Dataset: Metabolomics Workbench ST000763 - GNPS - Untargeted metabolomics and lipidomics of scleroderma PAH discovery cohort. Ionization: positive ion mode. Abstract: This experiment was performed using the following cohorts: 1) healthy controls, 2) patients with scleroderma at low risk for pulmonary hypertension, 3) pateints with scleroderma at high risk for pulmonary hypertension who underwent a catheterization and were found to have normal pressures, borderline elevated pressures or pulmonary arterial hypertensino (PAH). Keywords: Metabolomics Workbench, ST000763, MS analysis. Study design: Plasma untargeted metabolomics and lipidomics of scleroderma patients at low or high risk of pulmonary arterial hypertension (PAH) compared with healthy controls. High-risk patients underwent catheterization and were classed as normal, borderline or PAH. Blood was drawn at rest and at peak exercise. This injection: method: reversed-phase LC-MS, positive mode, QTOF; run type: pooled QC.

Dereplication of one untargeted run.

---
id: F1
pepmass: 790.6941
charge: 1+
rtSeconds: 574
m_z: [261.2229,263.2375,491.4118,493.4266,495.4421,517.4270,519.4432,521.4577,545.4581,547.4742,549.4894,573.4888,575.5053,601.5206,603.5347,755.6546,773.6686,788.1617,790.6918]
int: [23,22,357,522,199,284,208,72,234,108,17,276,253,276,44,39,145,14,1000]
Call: [M+NH4]+ of TG 46:3, C49H88O6 (rule-based lipid annotation). Sum composition; the individual chains are not resolved.

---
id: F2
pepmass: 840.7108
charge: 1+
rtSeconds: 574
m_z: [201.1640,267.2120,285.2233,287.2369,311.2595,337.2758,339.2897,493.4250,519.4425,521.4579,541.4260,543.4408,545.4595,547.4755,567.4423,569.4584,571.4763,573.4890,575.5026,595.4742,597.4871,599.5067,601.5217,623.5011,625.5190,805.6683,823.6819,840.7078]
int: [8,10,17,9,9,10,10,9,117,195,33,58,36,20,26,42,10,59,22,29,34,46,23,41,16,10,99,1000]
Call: Peaks explained: 521.4579 C33H61O4+, 519.4425 C33H59O4+. [M+NH4]+ of TG 50:6, C53H90O6 (rule-based lipid annotation). Only the total of carbons and double bonds is known.

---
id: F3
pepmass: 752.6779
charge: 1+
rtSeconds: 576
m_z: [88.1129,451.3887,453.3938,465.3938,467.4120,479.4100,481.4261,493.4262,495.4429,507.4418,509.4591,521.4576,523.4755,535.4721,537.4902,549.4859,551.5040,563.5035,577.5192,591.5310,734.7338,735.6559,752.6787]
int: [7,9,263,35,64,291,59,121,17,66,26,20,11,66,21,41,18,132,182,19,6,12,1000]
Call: Assigned ions: 577.5192 C37H69O4+, 563.5035 C36H67O4+, 535.4721 C34H63O4+, 493.4262 C31H57O4+, 479.4100 C30H55O4+, 453.3938 C28H53O4+. Lipid: TG 43:1 (C46H86O6, [M+NH4]+).

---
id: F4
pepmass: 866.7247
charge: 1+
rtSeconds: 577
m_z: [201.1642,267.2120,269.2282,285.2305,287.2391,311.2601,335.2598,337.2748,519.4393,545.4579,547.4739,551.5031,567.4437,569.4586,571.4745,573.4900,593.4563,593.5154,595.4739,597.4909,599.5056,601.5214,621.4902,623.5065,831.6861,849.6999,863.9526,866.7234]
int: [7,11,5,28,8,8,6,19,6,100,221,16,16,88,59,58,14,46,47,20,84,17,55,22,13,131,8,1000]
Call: Main product ions: 849.6999 C55H93O6+, 547.4739 C35H63O4+, 545.4579 C35H61O4+. triacylglycerol; TG 52:7; C55H92O6; [M+NH4]+. Only the total of carbons and double bonds is known.

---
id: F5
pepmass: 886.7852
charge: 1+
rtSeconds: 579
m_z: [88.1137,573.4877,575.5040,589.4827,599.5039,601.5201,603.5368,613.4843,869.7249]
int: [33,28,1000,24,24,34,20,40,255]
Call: Level 3: TG 53:4 | C56H100O6 | [M+NH4]+. Only the total of carbons and double bonds is known.

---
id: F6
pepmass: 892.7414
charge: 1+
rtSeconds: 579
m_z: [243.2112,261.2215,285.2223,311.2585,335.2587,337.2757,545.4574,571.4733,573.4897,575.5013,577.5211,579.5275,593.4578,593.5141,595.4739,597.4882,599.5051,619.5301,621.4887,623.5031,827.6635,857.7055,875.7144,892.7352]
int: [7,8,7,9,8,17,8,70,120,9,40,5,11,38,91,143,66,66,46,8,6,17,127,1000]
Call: Fragment formulas: 875.7144 C57H95O6+, 597.4882 C39H65O4+. [M+NH4]+ of TG 54:8, C57H94O6 (rule-based lipid annotation).

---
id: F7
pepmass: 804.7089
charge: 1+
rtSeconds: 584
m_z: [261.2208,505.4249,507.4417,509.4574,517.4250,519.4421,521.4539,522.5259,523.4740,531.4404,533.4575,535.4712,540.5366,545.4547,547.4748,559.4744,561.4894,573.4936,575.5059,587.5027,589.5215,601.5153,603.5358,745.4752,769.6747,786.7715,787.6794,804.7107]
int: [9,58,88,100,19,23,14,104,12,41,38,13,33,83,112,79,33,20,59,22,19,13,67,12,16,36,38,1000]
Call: Ion formula C50H94NO6+; adduct and structure open.

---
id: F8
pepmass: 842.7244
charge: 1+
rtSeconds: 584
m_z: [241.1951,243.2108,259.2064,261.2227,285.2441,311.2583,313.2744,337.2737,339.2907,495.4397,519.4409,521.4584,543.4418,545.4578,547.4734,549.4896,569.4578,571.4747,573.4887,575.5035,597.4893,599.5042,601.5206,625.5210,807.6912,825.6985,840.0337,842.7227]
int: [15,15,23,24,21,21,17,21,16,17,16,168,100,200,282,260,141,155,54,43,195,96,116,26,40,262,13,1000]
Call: triacylglycerol; TG 50:5; C53H92O6; [M+NH4]+. Sum composition; the individual chains are not resolved.

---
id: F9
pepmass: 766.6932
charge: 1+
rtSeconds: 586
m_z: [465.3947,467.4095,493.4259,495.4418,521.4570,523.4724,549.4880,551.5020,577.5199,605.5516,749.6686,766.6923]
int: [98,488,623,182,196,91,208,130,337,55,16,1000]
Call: [M+NH4]+ of TG 44:1, C47H88O6 (rule-based lipid annotation).

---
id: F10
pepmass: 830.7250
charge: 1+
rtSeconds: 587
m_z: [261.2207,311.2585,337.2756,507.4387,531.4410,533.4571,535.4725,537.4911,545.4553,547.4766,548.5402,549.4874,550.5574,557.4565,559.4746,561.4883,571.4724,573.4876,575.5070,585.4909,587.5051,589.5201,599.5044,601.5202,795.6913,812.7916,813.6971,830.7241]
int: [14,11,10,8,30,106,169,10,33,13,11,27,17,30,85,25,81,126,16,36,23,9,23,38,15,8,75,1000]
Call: Level 3: TG 49:4 | C52H92O6 | [M+NH4]+. Sum composition; the individual chains are not resolved.

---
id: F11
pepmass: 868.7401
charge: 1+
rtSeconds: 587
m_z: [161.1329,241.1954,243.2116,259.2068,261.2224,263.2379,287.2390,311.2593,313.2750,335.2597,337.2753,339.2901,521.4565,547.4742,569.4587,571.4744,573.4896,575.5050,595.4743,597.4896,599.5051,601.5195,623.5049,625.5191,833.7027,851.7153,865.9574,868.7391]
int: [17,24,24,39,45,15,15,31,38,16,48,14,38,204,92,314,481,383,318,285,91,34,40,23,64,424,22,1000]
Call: [M+NH4]+ of TG 52:6, C55H94O6 (rule-based lipid annotation).

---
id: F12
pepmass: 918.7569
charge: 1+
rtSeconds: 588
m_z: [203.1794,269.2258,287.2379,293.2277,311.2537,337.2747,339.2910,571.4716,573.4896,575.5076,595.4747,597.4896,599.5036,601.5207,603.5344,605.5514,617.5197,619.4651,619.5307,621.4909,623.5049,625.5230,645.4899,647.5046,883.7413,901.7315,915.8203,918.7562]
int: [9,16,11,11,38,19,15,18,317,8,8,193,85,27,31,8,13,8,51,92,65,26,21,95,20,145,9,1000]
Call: Level 3: TG 56:9 | C59H96O6 | [M+NH4]+.

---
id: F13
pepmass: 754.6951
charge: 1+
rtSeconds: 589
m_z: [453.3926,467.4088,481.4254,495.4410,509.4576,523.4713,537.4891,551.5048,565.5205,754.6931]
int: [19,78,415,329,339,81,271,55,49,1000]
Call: Peaks explained: 509.4576 C32H61O4+, 495.4410 C31H59O4+, 481.4254 C30H57O4+. Lipid: TG 43:0 (C46H88O6, [M+NH4]+). Sum composition; the individual chains are not resolved.

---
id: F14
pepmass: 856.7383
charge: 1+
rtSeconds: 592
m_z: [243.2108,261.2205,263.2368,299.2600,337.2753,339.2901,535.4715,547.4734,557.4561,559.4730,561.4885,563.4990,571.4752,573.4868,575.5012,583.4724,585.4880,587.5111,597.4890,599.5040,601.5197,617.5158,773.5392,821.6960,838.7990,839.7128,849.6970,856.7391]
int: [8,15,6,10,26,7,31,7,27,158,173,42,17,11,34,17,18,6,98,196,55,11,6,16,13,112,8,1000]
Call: triacylglycerol; TG 51:5; C54H94O6; [M+NH4]+. Sum composition; the individual chains are not resolved.

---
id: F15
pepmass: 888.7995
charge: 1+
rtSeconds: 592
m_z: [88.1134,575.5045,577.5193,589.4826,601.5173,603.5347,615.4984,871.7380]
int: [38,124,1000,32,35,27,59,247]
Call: Likely formula C56H102O6 ([M+NH4]+, ion C56H106NO6+).

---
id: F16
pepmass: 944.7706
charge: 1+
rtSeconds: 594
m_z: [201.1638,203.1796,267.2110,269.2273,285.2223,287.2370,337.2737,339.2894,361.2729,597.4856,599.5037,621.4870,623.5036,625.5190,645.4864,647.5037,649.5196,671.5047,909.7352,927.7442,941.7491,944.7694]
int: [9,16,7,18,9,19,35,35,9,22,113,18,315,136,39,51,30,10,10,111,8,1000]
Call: Main product ions: 927.7442 C61H99O6+, 647.5037 C43H67O4+, 645.4864 C43H65O4+, 625.5190 C41H69O4+, 623.5036 C41H67O4+, 599.5037 C39H67O4+. triacylglycerol; TG 58:10; C61H98O6; [M+NH4]+.

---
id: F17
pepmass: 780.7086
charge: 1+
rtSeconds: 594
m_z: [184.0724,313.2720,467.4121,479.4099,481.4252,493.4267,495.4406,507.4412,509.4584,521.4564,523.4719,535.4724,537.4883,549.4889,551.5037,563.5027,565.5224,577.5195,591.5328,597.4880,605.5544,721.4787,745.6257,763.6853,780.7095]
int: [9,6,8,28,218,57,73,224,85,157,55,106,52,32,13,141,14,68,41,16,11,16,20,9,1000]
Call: Assigned ions: 563.5027 C36H67O4+, 535.4724 C34H63O4+, 521.4564 C33H61O4+, 509.4584 C32H61O4+, 507.4412 C32H59O4+, 481.4252 C30H57O4+. [M+NH4]+ of TG 45:1, C48H90O6 (rule-based lipid annotation). Only the total of carbons and double bonds is known.

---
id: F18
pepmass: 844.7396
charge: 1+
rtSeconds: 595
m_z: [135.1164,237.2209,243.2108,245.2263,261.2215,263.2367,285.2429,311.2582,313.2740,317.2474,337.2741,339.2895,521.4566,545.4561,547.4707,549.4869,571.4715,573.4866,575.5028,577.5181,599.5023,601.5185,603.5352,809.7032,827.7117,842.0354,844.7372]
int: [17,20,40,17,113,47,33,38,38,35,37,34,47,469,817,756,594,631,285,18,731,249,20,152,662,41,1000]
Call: Lipid: TG 50:4 (C53H94O6, [M+NH4]+). Only the total of carbons and double bonds is known.

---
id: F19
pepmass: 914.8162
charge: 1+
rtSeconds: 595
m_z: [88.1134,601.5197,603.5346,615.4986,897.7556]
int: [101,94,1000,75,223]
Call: Fragments: 603.5346 C39H71O4+, 601.5197 C39H69O4+. Likely formula C58H104O6 ([M+NH4]+, ion C58H108NO6+).

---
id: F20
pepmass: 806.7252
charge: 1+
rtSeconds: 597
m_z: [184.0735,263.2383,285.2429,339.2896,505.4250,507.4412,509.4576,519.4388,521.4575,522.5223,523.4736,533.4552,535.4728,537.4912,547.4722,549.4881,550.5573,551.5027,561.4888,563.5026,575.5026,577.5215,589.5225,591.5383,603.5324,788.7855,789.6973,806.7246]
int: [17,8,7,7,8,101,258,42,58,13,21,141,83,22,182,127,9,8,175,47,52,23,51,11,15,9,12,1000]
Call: Lipid: TG 47:2 (C50H92O6, [M+NH4]+).

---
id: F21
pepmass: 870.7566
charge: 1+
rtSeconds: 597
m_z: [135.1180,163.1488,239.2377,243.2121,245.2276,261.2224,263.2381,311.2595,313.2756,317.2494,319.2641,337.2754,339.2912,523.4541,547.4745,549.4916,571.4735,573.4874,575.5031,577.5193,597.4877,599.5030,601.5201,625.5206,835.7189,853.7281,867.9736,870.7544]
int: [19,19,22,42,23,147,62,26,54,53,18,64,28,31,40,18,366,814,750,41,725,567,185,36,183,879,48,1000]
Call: Main product ions: 853.7281 C55H97O6+, 599.5030 C39H67O4+, 597.4877 C39H65O4+, 575.5031 C37H67O4+, 573.4874 C37H65O4+, 571.4735 C37H63O4+. Level 3: TG 52:5 | C55H96O6 | [M+NH4]+. Only the total of carbons and double bonds is known.

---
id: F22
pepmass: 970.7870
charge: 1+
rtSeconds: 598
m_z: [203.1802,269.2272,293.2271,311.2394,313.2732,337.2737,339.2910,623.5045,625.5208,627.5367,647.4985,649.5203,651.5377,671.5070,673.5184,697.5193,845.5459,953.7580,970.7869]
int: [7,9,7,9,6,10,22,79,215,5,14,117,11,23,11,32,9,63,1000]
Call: Level 3: TG 60:11 | C63H100O6 | [M+NH4]+. Only the total of carbons and double bonds is known.
